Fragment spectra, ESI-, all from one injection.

spec = Spectrum(title=1, precursor_mz=259.0821, precursor_charge="1-", peakList={59.0139: (77, "C2H3O2-"), 73.0295: (22, "C3H5O2-"), 87.0086: (100, "C3H3O3-"), 99.0452: (35, "C5H7O2-"), 125.0601: (12, "C7H9O2-"), 140.8344: 16, 143.0719: (23, "C7H11O3-"), 176.0525: 13, 259.0850: (31, "C11H15O7- (precursor)")})
Assignment: Composition C11H15O7-; not identified further. It comes off at 10.4 min. Energy setting: 30.

spec = Spectrum(title=2, precursor_mz=317.1603, precursor_charge="1-", peakList={57.0346: (44, "C3H5O-"), 59.0139: (100, "C2H3O2-"), 87.0087: (44, "C3H3O3-"), 95.0498: (18, "C6H7O-"), 99.0451: (62, "C5H7O2-"), 113.0605: (20, "C6H9O2-"), 143.0714: (24, "C7H11O3-"), 155.0365: 17, 218.1683: 18, 317.1590: (28, "C15H25O7- (precursor)")})
Assignment: Composition C15H25O7-; not identified further. It comes off at 10.4 min. Energy setting: 30.

spec = Spectrum(title=3, precursor_mz=373.1864, precursor_charge="1-", peakList={59.0138: (100, "C2H3O2-"), 87.0088: (28, "C3H3O3-"), 101.9167: 14, 143.0713: (22, "C7H11O3-"), 144.9253: 15, 161.8821: 14, 298.2191: 15})
Assignment: Composition C18H29O8-; not identified further. It comes off at 10.4 min. Energy setting: 30.

spec = Spectrum(title=4, precursor_mz=357.1916, precursor_charge="1-", peakList={59.0139: (100, "C2H3O2-"), 79.9268: 18, 87.0088: (40, "C3H3O3-"), 99.0456: (31, "C5H7O2-"), 143.0719: (33, "C7H11O3-")})
Assignment: Composition C18H29O7-; not identified further. It comes off at 10.4 min. Energy setting: 30.

spec = Spectrum(title=5, precursor_mz=257.1393, precursor_charge="1-", peakList={57.0347: (49, "C3H5O-"), 59.0139: (54, "C2H3O2-"), 73.0295: (38, "C3H5O2-"), 87.0087: (74, "C3H3O3-"), 100.9495: 30, 137.0615: (42, "C8H9O2-"), 139.0766: (31, "C8H11O2-"), 153.0929: (62, "C9H13O2-"), 166.1365: 31, 257.1405: (100, "C13H21O5- (precursor)")})
Assignment: Composition C13H21O5-; not identified further. It comes off at 10.4 min. Energy setting: 30.

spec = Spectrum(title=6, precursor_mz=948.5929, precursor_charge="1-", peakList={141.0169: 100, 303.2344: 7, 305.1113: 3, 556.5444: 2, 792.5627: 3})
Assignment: No annotation. It comes off at 10.4 min. Energy setting: 30.

spec = Spectrum(title=7, precursor_mz=802.5596, precursor_charge="1-", peakList={225.1852: (10, "C14H25O2-"), 251.2024: (9, "C16H27O2-"), 253.2173: (100, "C16H29O2-"), 267.2327: (83, "C17H31O2-"), 279.2331: (16, "C18H31O2-"), 281.2492: (19, "C18H33O2-"), 295.2658: 13, 728.5267: 41})
Assignment: phosphatidylcholine; PC 16:1_17:1; C41H78NO8P; [M+CH3COO]-. It comes off at 10.4 min. Energy setting: 30.

spec = Spectrum(title=8, precursor_mz=331.1761, precursor_charge="1-", peakList={59.0138: (100, "C2H3O2-"), 87.0085: (13, "C3H3O3-"), 180.8804: 6, 232.9215: 7, 271.1200: 19, 331.1769: (11, "C16H27O7- (precursor)")})
Assignment: Composition C16H27O7-; not identified further. It comes off at 10.4 min. Energy setting: 30.

spec = Spectrum(title=9, precursor_mz=415.2333, precursor_charge="1-", peakList={59.0138: (100, "C2H3O2-"), 87.0086: (36, "C3H3O3-"), 95.9736: 12, 97.0663: (14, "C6H9O-"), 229.7819: 16, 404.6958: 15})
Assignment: Composition C21H35O8-; not identified further. It comes off at 10.4 min. Energy setting: 30.

spec = Spectrum(title=10, precursor_mz=387.1656, precursor_charge="1-", peakList={59.0138: (100, "C2H3O2-"), 67.0107: 16, 73.0298: (17, "C3H5O2-"), 250.1014: 16})
Assignment: Composition C18H27O9-; not identified further. It comes off at 10.4 min. Energy setting: 30.

spec = Spectrum(title=11, precursor_mz=724.4917, precursor_charge="1-", peakList={129.8318: 7, 241.2186: 14, 269.2489: (58, "C17H33O2-"), 275.2015: (100, "C18H27O2-"), 303.2349: 23, 466.2917: 12})
Assignment: Ion C40H71NO8P-, likely [M-H]- of C40H72NO8P; structure open. Likely class: Glycerophospholipids. It comes off at 10.4 min. Energy setting: 30.

spec = Spectrum(title=12, precursor_mz=271.1913, precursor_charge="1-", peakList={59.0138: (48, "C2H3O2-"), 73.0293: (26, "C3H5O2-"), 87.0092: (46, "C3H3O3-"), 97.0666: (22, "C6H9O-"), 213.1508: 24, 225.1863: (21, "C14H25O2-"), 271.1921: (100, "C15H27O4- (precursor)")})
Assignment: Composition C15H27O4-; not identified further. It comes off at 10.4 min. Energy setting: 30.

spec = Spectrum(title=13, precursor_mz=345.1915, precursor_charge="1-", peakList={59.0138: (100, "C2H3O2-"), 75.9502: 12, 87.0086: (26, "C3H3O3-"), 97.0658: (17, "C6H9O-"), 113.0611: (18, "C6H9O2-")})
Assignment: Composition C17H29O7-; not identified further. It comes off at 10.4 min. Energy setting: 30.

spec = Spectrum(title=14, precursor_mz=431.1919, precursor_charge="1-", peakList={57.0347: (26, "C3H5O-"), 59.0138: (100, "C2H3O2-"), 63.0596: 23, 73.0295: (21, "C3H5O2-"), 87.0087: (40, "C3H3O3-"), 97.0654: (20, "C6H9O-"), 98.0683: 23, 109.9046: 18, 113.0603: (25, "C6H9O2-")})
Assignment: Composition C20H31O10-; not identified further. It comes off at 10.4 min. Energy setting: 30.

spec = Spectrum(title=15, precursor_mz=361.2228, precursor_charge="1-", peakList={58.9846: 16, 59.0139: (100, "C2H3O2-"), 87.0446: (20, "C4H7O2-"), 113.0605: (32, "C6H9O2-"), 245.7535: 16, 301.1655: (24, "C15H25O6-")})
Assignment: Composition C18H33O7-; not identified further. It comes off at 10.4 min. Energy setting: 30.

spec = Spectrum(title=16, precursor_mz=283.2642, precursor_charge="1-", peakList={57.0346: (1, "C3H5O-"), 81.0345: (1, "C5H5O-"), 83.0501: (1, "C5H7O-"), 99.0450: (1, "C5H7O2-"), 239.1652: 1, 283.2641: (100, "C18H35O2- (precursor)")})
Assignment: Ion C18H35O2-, likely [M-H]- of C18H36O2; structure open. Likely class: Fatty Acyls. It comes off at 10.4 min. Energy setting: 30.

spec = Spectrum(title=17, precursor_mz=259.1185, precursor_charge="1-", peakList={57.0345: (15, "C3H5O-"), 59.0139: (44, "C2H3O2-"), 73.0298: (11, "C3H5O2-"), 87.0084: (86, "C3H3O3-"), 95.0499: (13, "C6H7O-"), 97.0661: (13, "C6H9O-"), 99.0452: (19, "C5H7O2-"), 143.0719: (15, "C7H11O3-"), 237.0302: 11, 259.1196: (100, "C12H19O6- (precursor)")})
Assignment: Composition C12H19O6-; not identified further. It comes off at 10.4 min. Energy setting: 30.

spec = Spectrum(title=18, precursor_mz=878.5903, precursor_charge="1-", peakList={168.0437: (6, "C4H11NO4P-"), 224.0697: 4, 257.2273: (6, "C19H29-"), 293.2490: (8, "C19H33O2-"), 295.2640: (100, "C19H35O2-"), 296.2691: 7, 301.2169: (39, "C20H29O2-"), 303.2330: (9, "C20H31O2-"), 804.5543: (19, "C46H79NO8P-"), 805.5512: 4})
Assignment: Lipid: PC 19:1_20:5 (C47H82NO8P, [M+CH3COO]-). Chain lengths come from the fragments; sn-positions and double-bond positions are open. It comes off at 10.4 min. Energy setting: 30.

spec = Spectrum(title=19, precursor_mz=273.1342, precursor_charge="1-", peakList={59.0139: (81, "C2H3O2-"), 87.0088: (36, "C3H3O3-"), 213.0777: (59, "C10H13O5-"), 218.0463: 14, 273.1354: (100, "C13H21O6- (precursor)")})
Assignment: Composition C13H21O6-; not identified further. It comes off at 10.4 min. Energy setting: 30.

spec = Spectrum(title=20, precursor_mz=301.1656, precursor_charge="1-", peakList={59.0139: (100, "C2H3O2-"), 87.0089: (24, "C3H3O3-"), 99.0455: (26, "C5H7O2-"), 301.1655: (70, "C15H25O6- (precursor)")})
Assignment: Composition C15H25O6-; not identified further. It comes off at 10.4 min. Energy setting: 30.

spec = Spectrum(title=21, precursor_mz=389.2178, precursor_charge="1-", peakList={55.9832: 5, 59.0138: (100, "C2H3O2-"), 99.0456: (7, "C5H7O2-"), 113.0606: (9, "C6H9O2-"), 127.0402: (7, "C6H7O3-"), 142.1364: 5, 372.0978: 6})
Assignment: Composition C19H33O8-; not identified further. It comes off at 10.4 min. Energy setting: 30.

spec = Spectrum(title=22, precursor_mz=852.5746, precursor_charge="1-", peakList={257.2274: (12, "C19H29-"), 267.2330: (16, "C17H31O2-"), 269.2486: (100, "C17H33O2-"), 275.2016: (32, "C18H27O2-"), 281.2486: (25, "C18H33O2-"), 295.2642: (15, "C19H35O2-"), 301.2173: (65, "C20H29O2-"), 303.2330: (80, "C20H31O2-"), 778.5398: (43, "C44H77NO8P-"), 792.5552: (10, "C45H79NO8P-")})
Assignment: Ion C47H83NO10P-, likely [M+CH3COO]- of C45H80NO8P; structure open. It comes off at 10.4 min. Energy setting: 30.

spec = Spectrum(title=23, precursor_mz=762.5066, precursor_charge="1-", peakList={140.0126: (12, "C2H7NO4P-"), 185.9899: 9, 257.2284: (23, "C19H29-"), 267.2328: (13, "C17H31O2-"), 268.2368: 10, 281.2484: (62, "C18H33O2-"), 301.2179: (100, "C20H29O2-"), 478.2972: 10, 734.3175: 9, 762.5159: (18, "C43H73NO8P- (precursor)")})
Assignment: [M-H]- of PE 18:1_20:5, C43H74NO8P (rule-based lipid annotation). Double-bond positions are not determined. It comes off at 10.5 min. Energy setting: 30.

spec = Spectrum(title=24, precursor_mz=259.1549, precursor_charge="1-", peakList={57.0347: (15, "C3H5O-"), 59.0136: (60, "C2H3O2-"), 73.0294: (14, "C3H5O2-"), 84.8801: 13, 87.0086: (100, "C3H3O3-"), 99.0452: (25, "C5H7O2-"), 143.0711: (14, "C7H11O3-"), 259.1552: (45, "C13H23O5- (precursor)")})
Assignment: Composition C13H23O5-; not identified further. It comes off at 10.5 min. Energy setting: 30.

spec = Spectrum(title=25, precursor_mz=712.4916, precursor_charge="1-", peakList={125.8549: 6, 139.0882: 6, 140.0113: (6, "C2H7NO4P-"), 255.2333: (35, "C16H31O2-"), 263.2026: (25, "C17H27O2-"), 267.9363: 7, 269.2510: 12, 277.2173: (100, "C18H29O2-"), 447.1445: 6})
Assignment: phosphatidylethanolamine; PE 16:0_18:3; C39H72NO8P; [M-H]-. Chain lengths come from the fragments; sn-positions and double-bond positions are open. It comes off at 10.5 min. Energy setting: 30.

spec = Spectrum(title=26, precursor_mz=345.1552, precursor_charge="1-", peakList={59.0138: (100, "C2H3O2-"), 87.0089: (35, "C3H3O3-"), 276.7269: 12, 294.7068: 13, 309.3527: 12, 345.1546: (24, "C16H25O8- (precursor)")})
Assignment: Composition C16H25O8-; not identified further. It comes off at 10.5 min. Energy setting: 30.

spec = Spectrum(title=27, precursor_mz=343.1759, precursor_charge="1-", peakList={59.0139: (100, "C2H3O2-"), 70.0755: 21, 87.0086: (36, "C3H3O3-"), 91.9555: 21, 113.0609: (26, "C6H9O2-")})
Assignment: Composition C17H27O7-; not identified further. It comes off at 10.5 min. Energy setting: 30.

spec = Spectrum(title=28, precursor_mz=361.1866, precursor_charge="1-", peakList={59.0138: (100, "C2H3O2-"), 62.0354: 14, 73.0294: (15, "C3H5O2-"), 92.0985: 15, 95.0505: (22, "C6H7O-"), 113.0612: (13, "C6H9O2-"), 120.0818: 13, 301.1666: (21, "C15H25O6-")})
Assignment: Composition C17H29O8-; not identified further. It comes off at 10.5 min. Energy setting: 30.

spec = Spectrum(title=29, precursor_mz=293.1757, precursor_charge="1-", peakList={95.1194: 26, 193.1602: (100, "C13H21O-"), 249.1856: (48, "C16H25O2-"), 293.1759: (69, "C17H25O4- (precursor)")})
Assignment: Composition C17H25O4-; not identified further. It comes off at 10.5 min. Energy setting: 30.
Chance of each structure for C17H26O4 [M-H]-: CC(C(=O)O)C(=O)OC1(C(C)C)C2CC3CC(C2)CC1C3: 9%; CC(C(=O)O)C(=O)OC1(C(C)C)CC2CC1C1CCCC21: 5%; something else: 86%

spec = Spectrum(title=30, precursor_mz=283.1914, precursor_charge="1-", peakList={57.0346: (27, "C3H5O-"), 59.0138: (25, "C2H3O2-"), 83.0501: (66, "C5H7O-"), 97.0659: (24, "C6H9O-"), 99.0449: (35, "C5H7O2-"), 265.1808: (33, "C16H25O3-"), 283.1937: (100, "C16H27O4- (precursor)")})
Assignment: Composition C16H27O4-; not identified further. It comes off at 10.5 min. Energy setting: 30.

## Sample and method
Species: Caenorhabditis elegans
Mass spectrometer: Thermo Orbitrap ID-X Tribrid
Study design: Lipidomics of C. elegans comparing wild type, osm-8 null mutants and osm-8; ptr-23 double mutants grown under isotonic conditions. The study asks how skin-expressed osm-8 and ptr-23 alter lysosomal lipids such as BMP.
Sample metadata: time: day 1 adult; method: negative mode lipidomics, C18; material: whole worms (day 1 adults); medium: NGM plates with OP50, 51 mM NaCl; genotype: osm-8(dr170) ptr-23(dr180) double mutant
Data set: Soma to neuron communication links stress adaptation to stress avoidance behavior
